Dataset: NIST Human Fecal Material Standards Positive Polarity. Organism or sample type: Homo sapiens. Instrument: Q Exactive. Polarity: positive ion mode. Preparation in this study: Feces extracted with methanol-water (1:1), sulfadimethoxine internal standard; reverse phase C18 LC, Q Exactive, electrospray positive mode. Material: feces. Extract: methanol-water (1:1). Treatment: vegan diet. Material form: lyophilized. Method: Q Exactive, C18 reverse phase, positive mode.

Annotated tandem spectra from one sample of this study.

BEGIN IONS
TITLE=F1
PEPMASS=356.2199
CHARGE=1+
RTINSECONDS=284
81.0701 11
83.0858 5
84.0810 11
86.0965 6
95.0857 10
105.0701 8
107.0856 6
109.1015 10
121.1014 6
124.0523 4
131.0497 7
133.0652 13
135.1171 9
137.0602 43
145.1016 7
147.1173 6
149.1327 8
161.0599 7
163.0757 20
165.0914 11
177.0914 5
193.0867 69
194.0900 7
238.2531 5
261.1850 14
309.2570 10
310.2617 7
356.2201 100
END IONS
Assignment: Composition C20H31NNaO3+; not identified further. This ion alone may not settle the call. Confidence 0.98.
Fragment ions: m/z 356.2201 precursor; m/z 261.1850 C17H25O2+ (loss of C3H6NNaO); m/z 193.0867 C11H13O3+; m/z 177.0914 C11H13O2+; m/z 165.0914 C10H13O2+; m/z 163.0757 C10H11O2+; m/z 161.0599 C10H9O2+; m/z 149.1327 C11H17+; m/z 147.1173 C11H15+; m/z 145.1016 C11H13+; m/z 137.0602 C8H9O2+; m/z 135.1171 C10H15+; m/z 133.0652 C9H9O+; m/z 131.0497 C9H7O+; m/z 121.1014 C9H13+; m/z 109.1015 C8H13+; m/z 107.0856 C8H11+; m/z 105.0701 C8H9+; m/z 95.0857 C7H11+; m/z 86.0965 C5H12N+; m/z 84.0810 C5H10N+; m/z 83.0858 C6H11+; m/z 81.0701 C6H9+

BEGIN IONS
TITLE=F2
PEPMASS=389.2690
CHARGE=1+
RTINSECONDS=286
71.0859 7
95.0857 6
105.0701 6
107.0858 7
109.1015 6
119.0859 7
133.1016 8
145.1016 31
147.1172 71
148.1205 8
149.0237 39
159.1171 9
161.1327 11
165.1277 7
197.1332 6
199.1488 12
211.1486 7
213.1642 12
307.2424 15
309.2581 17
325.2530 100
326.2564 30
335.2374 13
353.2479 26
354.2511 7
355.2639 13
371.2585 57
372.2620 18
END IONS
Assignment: Composition C24H37O4+; not identified further. Confidence 1.00.
Fragment ions: m/z 371.2585 C24H35O3+ (loss of H2O); m/z 353.2479 C24H33O2+ (loss of 2 H2O); m/z 335.2374 C24H31O+ (loss of 3 H2O); m/z 325.2530 C23H33O+ (loss of CH2O2 + H2O); m/z 309.2581 C23H33+ (loss of CH4O4); m/z 307.2424 C23H31+ (loss of CH6O4); m/z 213.1642 C16H21+; m/z 211.1486 C16H19+; m/z 199.1488 C15H19+; m/z 197.1332 C15H17+; m/z 165.1277 C11H17O+; m/z 161.1327 C12H17+; m/z 159.1171 C12H15+; m/z 149.0237 C8H5O3+; m/z 147.1172 C11H15+; m/z 145.1016 C11H13+; m/z 133.1016 C10H13+; m/z 119.0859 C9H11+; m/z 109.1015 C8H13+; m/z 107.0858 C8H11+; m/z 105.0701 C8H9+; m/z 95.0857 C7H11+; m/z 71.0859 C5H11+

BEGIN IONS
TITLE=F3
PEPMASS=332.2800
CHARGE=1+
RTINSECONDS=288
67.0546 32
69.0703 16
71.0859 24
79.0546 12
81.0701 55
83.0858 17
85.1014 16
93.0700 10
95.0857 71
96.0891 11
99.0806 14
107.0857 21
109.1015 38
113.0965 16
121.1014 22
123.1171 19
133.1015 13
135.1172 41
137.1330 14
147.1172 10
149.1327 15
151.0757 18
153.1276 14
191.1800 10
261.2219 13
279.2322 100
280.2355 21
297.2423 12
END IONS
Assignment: C18H38NO4+; most likely C18H34O4 as [M+NH4]+. No structure assigned. Confidence 0.96.
Fragment ions: m/z 297.2423 C18H33O3+ (loss of H2O + NH3); m/z 279.2322 C18H31O2+ (loss of 2 H2O + NH3); m/z 261.2219 C18H29O+ (loss of H9NO3); m/z 153.1276 C10H17O+; m/z 151.0757 C9H11O2+; m/z 149.1327 C11H17+; m/z 147.1172 C11H15+; m/z 137.1330 C10H17+; m/z 135.1172 C10H15+; m/z 133.1015 C10H13+; m/z 123.1171 C9H15+; m/z 121.1014 C9H13+; m/z 113.0965 C7H13O+; m/z 109.1015 C8H13+; m/z 107.0857 C8H11+; m/z 99.0806 C6H11O+; m/z 95.0857 C7H11+; m/z 93.0700 C7H9+; m/z 85.1014 C6H13+; m/z 83.0858 C6H11+; m/z 81.0701 C6H9+; m/z 79.0546 C6H7+; m/z 71.0859 C5H11+; m/z 69.0703 C5H9+; m/z 67.0546 C5H7+

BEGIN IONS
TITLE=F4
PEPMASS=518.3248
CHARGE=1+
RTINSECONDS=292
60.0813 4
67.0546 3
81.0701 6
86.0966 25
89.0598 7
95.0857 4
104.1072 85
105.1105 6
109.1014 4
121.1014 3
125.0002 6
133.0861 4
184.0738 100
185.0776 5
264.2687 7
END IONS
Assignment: Fragments are those of a lysophosphatidylcholine. Mass fits LPC 18:3, C26H48NO7P, as [M+H]+.
Fragment ions: m/z 264.2687 C18H34N+; m/z 184.0738 C5H15NO4P+; m/z 125.0002 C2H6O4P+; m/z 104.1072 C5H14NO+; m/z 86.0966 C5H12N+; m/z 81.0701 C6H9+; m/z 60.0813 C3H10N+

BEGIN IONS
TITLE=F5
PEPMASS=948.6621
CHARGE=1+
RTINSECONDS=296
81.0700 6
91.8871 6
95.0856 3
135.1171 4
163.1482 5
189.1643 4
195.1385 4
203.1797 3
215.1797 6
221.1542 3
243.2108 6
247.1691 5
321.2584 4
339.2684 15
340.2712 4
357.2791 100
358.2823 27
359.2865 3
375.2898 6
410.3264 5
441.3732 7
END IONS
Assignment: Unknown.

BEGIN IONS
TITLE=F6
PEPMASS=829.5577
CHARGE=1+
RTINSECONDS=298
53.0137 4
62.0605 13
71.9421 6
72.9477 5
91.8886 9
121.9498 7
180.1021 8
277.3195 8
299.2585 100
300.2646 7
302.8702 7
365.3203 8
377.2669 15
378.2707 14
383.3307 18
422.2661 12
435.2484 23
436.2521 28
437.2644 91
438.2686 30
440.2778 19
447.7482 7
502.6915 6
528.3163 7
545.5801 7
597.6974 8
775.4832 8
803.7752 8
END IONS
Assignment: No confident match or formula.

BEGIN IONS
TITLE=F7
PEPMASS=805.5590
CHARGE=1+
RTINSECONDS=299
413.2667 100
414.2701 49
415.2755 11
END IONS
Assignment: Not annotated.

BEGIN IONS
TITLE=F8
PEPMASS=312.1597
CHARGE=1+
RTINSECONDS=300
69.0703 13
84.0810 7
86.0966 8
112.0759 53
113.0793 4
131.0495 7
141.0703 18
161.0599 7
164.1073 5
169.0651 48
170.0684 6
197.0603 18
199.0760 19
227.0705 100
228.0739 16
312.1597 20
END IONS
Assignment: Composition C19H22NO3+; not identified further. Class: Benzodioxoles. Confidence 1.00.
Fragment ions: m/z 312.1597 precursor; m/z 227.0705 C14H11O3+ (loss of C5H11N); m/z 199.0760 C13H11O2+; m/z 197.0603 C13H9O2+; m/z 169.0651 C12H9O+; m/z 164.1073 C10H14NO+; m/z 161.0599 C10H9O2+; m/z 141.0703 C11H9+; m/z 131.0495 C9H7O+; m/z 112.0759 C6H10NO+; m/z 86.0966 C5H12N+; m/z 84.0810 C5H10N+; m/z 69.0703 C5H9+

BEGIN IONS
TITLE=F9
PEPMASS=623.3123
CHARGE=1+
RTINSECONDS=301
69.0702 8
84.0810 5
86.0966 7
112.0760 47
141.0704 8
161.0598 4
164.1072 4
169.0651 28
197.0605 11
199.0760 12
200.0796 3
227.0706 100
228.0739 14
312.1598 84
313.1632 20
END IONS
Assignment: Composition C38H43N2O6+; not identified further. Class: Benzodioxoles. Confidence 0.99.
Fragment ions: m/z 312.1598 C19H22NO3+; m/z 227.0706 C14H11O3+; m/z 199.0760 C13H11O2+; m/z 197.0605 C13H9O2+; m/z 169.0651 C12H9O+; m/z 164.1072 C10H14NO+; m/z 141.0704 C11H9+; m/z 112.0760 C6H10NO+; m/z 86.0966 C5H12N+; m/z 84.0810 C5H10N+; m/z 69.0702 C5H9+

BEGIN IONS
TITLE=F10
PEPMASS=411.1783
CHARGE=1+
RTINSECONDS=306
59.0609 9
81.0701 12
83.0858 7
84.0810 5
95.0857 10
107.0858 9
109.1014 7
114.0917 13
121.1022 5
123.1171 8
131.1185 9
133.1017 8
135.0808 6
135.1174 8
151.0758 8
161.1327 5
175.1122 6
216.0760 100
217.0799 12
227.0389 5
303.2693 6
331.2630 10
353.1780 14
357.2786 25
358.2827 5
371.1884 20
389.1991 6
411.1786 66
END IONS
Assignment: C22H28NaO6+; most likely C22H28O6 as [M+Na]+. No structure assigned. Confidence 0.97.
Fragment ions: m/z 411.1786 precursor; m/z 216.0760 C11H13NaO3+•; m/z 175.1122 C12H15O+; m/z 161.1327 C12H17+; m/z 151.0758 C9H11O2+; m/z 135.1174 C10H15+; m/z 135.0808 C9H11O+; m/z 133.1017 C10H13+; m/z 123.1171 C9H15+; m/z 121.1022 C9H13+; m/z 109.1014 C8H13+; m/z 107.0858 C8H11+; m/z 95.0857 C7H11+; m/z 83.0858 C6H11+; m/z 81.0701 C6H9+
Structure candidates for C22H28O6 [M+Na]+, most likely first: C=CCc1cc(OC)c(OC(C)C(O)c2ccc(OC)c(OC)c2)c(OC)c1, p=0.20; C=CCc1cc(OC)c(OC(C)C(OC)c2ccc(O)c(OC)c2)c(OC)c1, p=0.10; other, p=0.70

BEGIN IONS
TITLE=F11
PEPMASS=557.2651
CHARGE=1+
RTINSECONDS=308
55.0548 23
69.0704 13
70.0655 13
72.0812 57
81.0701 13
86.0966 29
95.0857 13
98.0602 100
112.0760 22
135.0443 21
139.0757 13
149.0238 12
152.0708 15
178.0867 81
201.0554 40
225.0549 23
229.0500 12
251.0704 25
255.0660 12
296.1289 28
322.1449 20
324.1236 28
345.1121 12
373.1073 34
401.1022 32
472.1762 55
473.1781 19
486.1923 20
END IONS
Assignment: C33H37N2O6+; most likely C33H36N2O6 as [M+H]+. No structure assigned. Class: Benzodioxoles. Confidence 0.98.
Fragment ions: m/z 486.1923 C29H28NO6+ (loss of C4H9N); m/z 472.1762 C28H26NO6+ (loss of C5H11N); m/z 401.1022 C24H17O6+; m/z 373.1073 C23H17O5+; m/z 345.1121 C22H17O4+; m/z 324.1236 C19H18NO4+; m/z 322.1449 C20H20NO3+; m/z 296.1289 C18H18NO3+; m/z 255.0660 C15H11O4+; m/z 251.0704 C16H11O3+; m/z 229.0500 C13H9O4+; m/z 225.0549 C14H9O3+; m/z 201.0554 C12H9O3+; m/z 178.0867 C10H12NO2+; m/z 152.0708 C8H10NO2+; m/z 149.0238 C8H5O3+; m/z 139.0757 C8H11O2+; m/z 135.0443 C8H7O2+; m/z 112.0760 C6H10NO+; m/z 98.0602 C5H8NO+; m/z 95.0857 C7H11+; m/z 86.0966 C5H12N+; m/z 81.0701 C6H9+; m/z 72.0812 C4H10N+; m/z 70.0655 C4H8N+; m/z 69.0704 C5H9+; m/z 55.0548 C4H7+

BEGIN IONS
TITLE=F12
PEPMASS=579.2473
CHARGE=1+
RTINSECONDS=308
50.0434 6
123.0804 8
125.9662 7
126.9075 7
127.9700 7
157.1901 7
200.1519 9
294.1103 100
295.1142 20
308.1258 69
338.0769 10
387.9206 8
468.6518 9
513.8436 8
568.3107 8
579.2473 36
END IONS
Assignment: C33H36N2NaO6+; most likely C33H36N2O6 as [M+Na]+. No structure assigned. This ion alone may not settle the call. Confidence 0.91.
Fragment ions: m/z 579.2473 precursor; m/z 338.0769 C17H15NaO6+•; m/z 308.1258 C17H19NNaO3+; m/z 294.1103 C16H17NNaO3+; m/z 123.0804 C8H11O+

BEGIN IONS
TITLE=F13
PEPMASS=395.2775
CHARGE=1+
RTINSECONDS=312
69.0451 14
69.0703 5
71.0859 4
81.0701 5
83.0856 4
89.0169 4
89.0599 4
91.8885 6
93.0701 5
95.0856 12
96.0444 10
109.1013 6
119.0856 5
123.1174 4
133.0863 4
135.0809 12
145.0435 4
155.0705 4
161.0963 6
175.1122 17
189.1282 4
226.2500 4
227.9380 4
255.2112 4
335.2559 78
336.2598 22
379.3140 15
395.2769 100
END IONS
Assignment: C21H40NaO5+; most likely C21H40O5 as [M+Na]+. No structure assigned. Confidence 0.93.
Fragment ions: m/z 395.2769 precursor; m/z 335.2559 C19H36NaO3+ (loss of C2H4O2); m/z 255.2112 C19H27+; m/z 189.1282 C13H17O+; m/z 175.1122 C12H15O+; m/z 161.0963 C11H13O+; m/z 155.0705 C8H11O3+; m/z 135.0809 C9H11O+; m/z 123.1174 C9H15+; m/z 119.0856 C9H11+; m/z 109.1013 C8H13+; m/z 95.0856 C7H11+; m/z 93.0701 C7H9+; m/z 83.0856 C6H11+; m/z 81.0701 C6H9+; m/z 71.0859 C5H11+; m/z 69.0703 C5H9+

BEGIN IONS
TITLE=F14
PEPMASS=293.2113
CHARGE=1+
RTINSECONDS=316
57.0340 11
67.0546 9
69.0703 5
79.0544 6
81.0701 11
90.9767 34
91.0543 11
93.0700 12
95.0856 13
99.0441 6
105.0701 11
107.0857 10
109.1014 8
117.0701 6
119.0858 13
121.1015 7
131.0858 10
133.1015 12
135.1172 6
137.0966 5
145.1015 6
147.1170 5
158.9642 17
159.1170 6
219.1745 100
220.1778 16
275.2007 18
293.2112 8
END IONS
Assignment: Composition C18H29O3+; not identified further. Confidence 0.99.
Fragment ions: m/z 293.2112 precursor; m/z 275.2007 C18H27O2+ (loss of H2O); m/z 219.1745 C15H23O+ (loss of C3H6O2); m/z 159.1170 C12H15+; m/z 147.1170 C11H15+; m/z 145.1015 C11H13+; m/z 137.0966 C9H13O+; m/z 135.1172 C10H15+; m/z 133.1015 C10H13+; m/z 131.0858 C10H11+; m/z 121.1015 C9H13+; m/z 119.0858 C9H11+; m/z 117.0701 C9H9+; m/z 109.1014 C8H13+; m/z 107.0857 C8H11+; m/z 105.0701 C8H9+; m/z 99.0441 C5H7O2+; m/z 95.0856 C7H11+; m/z 93.0700 C7H9+; m/z 91.0543 C7H7+; m/z 81.0701 C6H9+; m/z 79.0544 C6H7+; m/z 69.0703 C5H9+; m/z 67.0546 C5H7+; m/z 57.0340 C3H5O+

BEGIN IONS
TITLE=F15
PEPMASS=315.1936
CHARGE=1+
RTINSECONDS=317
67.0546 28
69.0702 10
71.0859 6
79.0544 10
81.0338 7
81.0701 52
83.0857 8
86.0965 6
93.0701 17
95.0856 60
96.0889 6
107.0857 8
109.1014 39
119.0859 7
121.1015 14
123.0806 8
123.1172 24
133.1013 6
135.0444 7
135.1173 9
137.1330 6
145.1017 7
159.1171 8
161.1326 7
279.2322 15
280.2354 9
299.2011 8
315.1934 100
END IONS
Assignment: Composition C18H28NaO3+; not identified further. This ion alone may not settle the call. Confidence 0.97.
Fragment ions: m/z 315.1934 precursor; m/z 161.1326 C12H17+; m/z 159.1171 C12H15+; m/z 145.1017 C11H13+; m/z 137.1330 C10H17+; m/z 135.1173 C10H15+; m/z 135.0444 C8H7O2+; m/z 133.1013 C10H13+; m/z 123.1172 C9H15+; m/z 123.0806 C8H11O+; m/z 121.1015 C9H13+; m/z 119.0859 C9H11+; m/z 109.1014 C8H13+; m/z 107.0857 C8H11+; m/z 95.0856 C7H11+; m/z 93.0701 C7H9+; m/z 83.0857 C6H11+; m/z 81.0701 C6H9+; m/z 81.0338 C5H5O+; m/z 79.0544 C6H7+; m/z 71.0859 C5H11+; m/z 69.0702 C5H9+; m/z 67.0546 C5H7+

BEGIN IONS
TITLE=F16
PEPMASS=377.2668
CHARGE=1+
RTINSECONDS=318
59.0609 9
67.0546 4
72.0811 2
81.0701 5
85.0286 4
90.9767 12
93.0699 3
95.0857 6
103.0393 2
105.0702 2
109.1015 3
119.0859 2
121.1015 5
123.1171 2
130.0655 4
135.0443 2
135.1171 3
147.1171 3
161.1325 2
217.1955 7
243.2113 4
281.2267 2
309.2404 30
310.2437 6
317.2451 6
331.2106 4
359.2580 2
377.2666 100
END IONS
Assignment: Composition C21H38NaO4+; not identified further. This ion alone may not settle the call. Confidence 0.97.
Fragment ions: m/z 377.2666 precursor; m/z 317.2451 C19H34NaO2+ (loss of C2H4O2); m/z 309.2404 C17H34NaO3+ (loss of C4H4O); m/z 281.2267 C21H29+ (loss of H9NaO4); m/z 243.2113 C18H27+; m/z 217.1955 C16H25+; m/z 161.1325 C12H17+; m/z 147.1171 C11H15+; m/z 135.1171 C10H15+; m/z 135.0443 C8H7O2+; m/z 123.1171 C9H15+; m/z 121.1015 C9H13+; m/z 119.0859 C9H11+; m/z 109.1015 C8H13+; m/z 105.0702 C8H9+; m/z 103.0393 C4H7O3+; m/z 95.0857 C7H11+; m/z 93.0699 C7H9+; m/z 85.0286 C4H5O2+; m/z 81.0701 C6H9+; m/z 67.0546 C5H7+

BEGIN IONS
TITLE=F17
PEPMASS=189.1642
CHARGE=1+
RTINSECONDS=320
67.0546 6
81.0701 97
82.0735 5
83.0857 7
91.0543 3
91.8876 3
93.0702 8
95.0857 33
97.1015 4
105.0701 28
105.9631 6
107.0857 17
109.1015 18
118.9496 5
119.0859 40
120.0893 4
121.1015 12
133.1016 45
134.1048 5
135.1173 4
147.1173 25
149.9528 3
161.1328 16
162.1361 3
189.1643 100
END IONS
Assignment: Composition C14H21+; not identified further. Confidence 1.00.
Fragment ions: m/z 189.1643 precursor; m/z 161.1328 C12H17+ (loss of C2H4); m/z 147.1173 C11H15+ (loss of C3H6); m/z 133.1016 C10H13+ (loss of C4H8); m/z 121.1015 C9H13+ (loss of C5H8); m/z 119.0859 C9H11+ (loss of C5H10); m/z 109.1015 C8H13+ (loss of C6H8); m/z 107.0857 C8H11+ (loss of C6H10); m/z 105.0701 C8H9+ (loss of C6H12); m/z 97.1015 C7H13+ (loss of C7H8); m/z 95.0857 C7H11+ (loss of C7H10); m/z 93.0702 C7H9+ (loss of C7H12); m/z 83.0857 C6H11+; m/z 81.0701 C6H9+; m/z 67.0546 C5H7+

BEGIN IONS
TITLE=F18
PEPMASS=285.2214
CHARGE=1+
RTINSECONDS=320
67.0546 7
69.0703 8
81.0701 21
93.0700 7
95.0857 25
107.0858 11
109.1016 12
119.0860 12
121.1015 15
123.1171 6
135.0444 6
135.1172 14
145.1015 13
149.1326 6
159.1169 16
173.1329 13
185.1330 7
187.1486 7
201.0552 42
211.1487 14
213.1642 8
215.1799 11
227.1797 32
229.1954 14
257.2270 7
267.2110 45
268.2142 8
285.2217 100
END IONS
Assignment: Composition C20H29O+; not identified further. Confidence 1.00.
Fragment ions: m/z 285.2217 precursor; m/z 267.2110 C20H27+ (loss of H2O); m/z 257.2270 C19H29+ (loss of CO); m/z 229.1954 C17H25+ (loss of C3H4O); m/z 227.1797 C17H23+ (loss of C3H6O); m/z 215.1799 C16H23+ (loss of C4H6O); m/z 213.1642 C16H21+ (loss of C4H8O); m/z 211.1487 C16H19+ (loss of C4H10O); m/z 187.1486 C14H19+ (loss of C6H10O); m/z 185.1330 C14H17+; m/z 173.1329 C13H17+; m/z 159.1169 C12H15+; m/z 149.1326 C11H17+; m/z 145.1015 C11H13+; m/z 135.1172 C10H15+; m/z 123.1171 C9H15+; m/z 121.1015 C9H13+; m/z 119.0860 C9H11+; m/z 109.1016 C8H13+; m/z 107.0858 C8H11+; m/z 95.0857 C7H11+; m/z 93.0700 C7H9+; m/z 81.0701 C6H9+; m/z 69.0703 C5H9+; m/z 67.0546 C5H7+

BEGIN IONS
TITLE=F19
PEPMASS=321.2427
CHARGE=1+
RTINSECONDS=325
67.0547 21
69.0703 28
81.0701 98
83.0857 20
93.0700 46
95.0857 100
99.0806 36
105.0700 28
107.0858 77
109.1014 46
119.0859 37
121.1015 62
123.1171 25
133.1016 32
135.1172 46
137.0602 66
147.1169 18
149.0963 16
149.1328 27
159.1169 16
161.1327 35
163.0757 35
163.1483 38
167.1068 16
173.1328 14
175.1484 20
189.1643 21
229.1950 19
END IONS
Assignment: C20H33O3+; most likely C20H32O3 as [M+H]+. No structure assigned. Confidence 0.81.
Fragment ions: m/z 229.1950 C17H25+ (loss of C3H8O3); m/z 189.1643 C14H21+; m/z 175.1484 C13H19+; m/z 173.1328 C13H17+; m/z 167.1068 C10H15O2+; m/z 163.1483 C12H19+; m/z 163.0757 C10H11O2+; m/z 161.1327 C12H17+; m/z 159.1169 C12H15+; m/z 149.1328 C11H17+; m/z 149.0963 C10H13O+; m/z 147.1169 C11H15+; m/z 137.0602 C8H9O2+; m/z 135.1172 C10H15+; m/z 133.1016 C10H13+; m/z 123.1171 C9H15+; m/z 121.1015 C9H13+; m/z 119.0859 C9H11+; m/z 109.1014 C8H13+; m/z 107.0858 C8H11+; m/z 105.0700 C8H9+; m/z 99.0806 C6H11O+; m/z 95.0857 C7H11+; m/z 93.0700 C7H9+; m/z 83.0857 C6H11+; m/z 81.0701 C6H9+; m/z 69.0703 C5H9+; m/z 67.0547 C5H7+

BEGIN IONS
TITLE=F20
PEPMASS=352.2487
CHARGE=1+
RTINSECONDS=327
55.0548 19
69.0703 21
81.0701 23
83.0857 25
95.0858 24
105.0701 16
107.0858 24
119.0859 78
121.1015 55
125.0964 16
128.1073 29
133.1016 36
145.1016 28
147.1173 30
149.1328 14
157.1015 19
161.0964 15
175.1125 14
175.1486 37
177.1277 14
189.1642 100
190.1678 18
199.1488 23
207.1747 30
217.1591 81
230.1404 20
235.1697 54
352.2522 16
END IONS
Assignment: Composition C20H34NO4+; not identified further. Class: Prenol lipids. Confidence 1.00.
Fragment ions: m/z 352.2522 precursor; m/z 235.1697 C15H23O2+; m/z 217.1591 C15H21O+; m/z 207.1747 C14H23O+; m/z 189.1642 C14H21+; m/z 177.1277 C12H17O+; m/z 175.1486 C13H19+; m/z 175.1125 C12H15O+; m/z 161.0964 C11H13O+; m/z 157.1015 C12H13+; m/z 149.1328 C11H17+; m/z 147.1173 C11H15+; m/z 145.1016 C11H13+; m/z 133.1016 C10H13+; m/z 125.0964 C8H13O+; m/z 121.1015 C9H13+; m/z 119.0859 C9H11+; m/z 107.0858 C8H11+; m/z 105.0701 C8H9+; m/z 95.0858 C7H11+; m/z 83.0857 C6H11+; m/z 81.0701 C6H9+; m/z 69.0703 C5H9+; m/z 55.0548 C4H7+

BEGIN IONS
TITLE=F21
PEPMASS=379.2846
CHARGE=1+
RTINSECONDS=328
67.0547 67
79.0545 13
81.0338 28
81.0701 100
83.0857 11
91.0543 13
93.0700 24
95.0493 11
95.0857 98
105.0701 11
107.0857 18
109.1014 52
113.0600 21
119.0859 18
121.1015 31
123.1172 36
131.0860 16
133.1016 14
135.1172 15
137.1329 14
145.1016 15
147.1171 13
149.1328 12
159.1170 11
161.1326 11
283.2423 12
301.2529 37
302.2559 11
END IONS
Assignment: Composition C23H39O4+; not identified further. Confidence 0.99.
Fragment ions: m/z 301.2529 C21H33O+ (loss of C2H6O3); m/z 283.2423 C21H31+ (loss of C2H8O4); m/z 161.1326 C12H17+; m/z 159.1170 C12H15+; m/z 149.1328 C11H17+; m/z 147.1171 C11H15+; m/z 145.1016 C11H13+; m/z 137.1329 C10H17+; m/z 135.1172 C10H15+; m/z 133.1016 C10H13+; m/z 131.0860 C10H11+; m/z 123.1172 C9H15+; m/z 121.1015 C9H13+; m/z 119.0859 C9H11+; m/z 113.0600 C6H9O2+; m/z 109.1014 C8H13+; m/z 107.0857 C8H11+; m/z 105.0701 C8H9+; m/z 95.0857 C7H11+; m/z 95.0493 C6H7O+; m/z 93.0700 C7H9+; m/z 91.0543 C7H7+; m/z 83.0857 C6H11+; m/z 81.0701 C6H9+; m/z 81.0338 C5H5O+; m/z 79.0545 C6H7+; m/z 67.0547 C5H7+

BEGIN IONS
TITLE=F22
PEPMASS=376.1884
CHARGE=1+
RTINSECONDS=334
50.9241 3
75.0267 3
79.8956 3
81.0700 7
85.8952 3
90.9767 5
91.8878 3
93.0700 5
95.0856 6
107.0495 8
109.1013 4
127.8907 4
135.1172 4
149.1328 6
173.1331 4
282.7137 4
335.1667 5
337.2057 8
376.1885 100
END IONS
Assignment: C22H27NNaO3+; most likely C22H27NO3 as [M+Na]+. No structure assigned. Class: Benzodioxoles. This ion alone may not settle the call. Confidence 0.91.
Fragment ions: m/z 376.1885 precursor; m/z 173.1331 C13H17+; m/z 149.1328 C11H17+; m/z 135.1172 C10H15+; m/z 109.1013 C8H13+; m/z 107.0495 C7H7O+; m/z 95.0856 C7H11+; m/z 93.0700 C7H9+; m/z 81.0700 C6H9+
